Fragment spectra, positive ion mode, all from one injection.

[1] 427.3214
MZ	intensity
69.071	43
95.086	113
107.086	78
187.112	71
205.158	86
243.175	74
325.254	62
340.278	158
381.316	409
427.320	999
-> The ion is C28H43O3+. Retention time: 5.9 min.
Peak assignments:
  m/z 69.071 C5H9+
  m/z 95.086 C7H11+
  m/z 107.086 C8H11+
  m/z 187.112 C13H15O+
  m/z 205.158 C14H21O+
  m/z 243.175 C17H23O+
  m/z 325.254 C23H33O+
  m/z 340.278 C24H36O+•
  m/z 381.316 C27H41O+ (loss of CH2O2)
  m/z 427.320 C28H43O3+ precursor

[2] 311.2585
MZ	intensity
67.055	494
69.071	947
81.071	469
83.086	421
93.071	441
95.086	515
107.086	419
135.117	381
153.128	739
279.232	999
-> The ion is C19H35O3+. Retention time: 5.9 min.
Peak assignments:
  m/z 67.055 C5H7+
  m/z 69.071 C5H9+
  m/z 81.071 C6H9+
  m/z 83.086 C6H11+
  m/z 93.071 C7H9+
  m/z 95.086 C7H11+
  m/z 107.086 C8H11+
  m/z 135.117 C10H15+
  m/z 153.128 C10H17O+
  m/z 279.232 C18H31O2+ (loss of CH4O)

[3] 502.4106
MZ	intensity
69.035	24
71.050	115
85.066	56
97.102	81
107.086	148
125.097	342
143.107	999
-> Precursor ion composition C28H56NO6+; no structure assigned. Retention time: 5.9 min.
Peak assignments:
  m/z 71.050 C4H7O+
  m/z 85.066 C5H9O+
  m/z 97.102 C7H13+
  m/z 107.086 C8H11+
  m/z 125.097 C8H13O+
  m/z 143.107 C8H15O2+

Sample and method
Source: Bruguiera cylindrica
Mass spectrometer: Q Exactive
Run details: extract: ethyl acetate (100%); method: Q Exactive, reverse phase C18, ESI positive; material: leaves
Study: sdiv ecometabolomics toydataset
Keywords: ecometabolomics
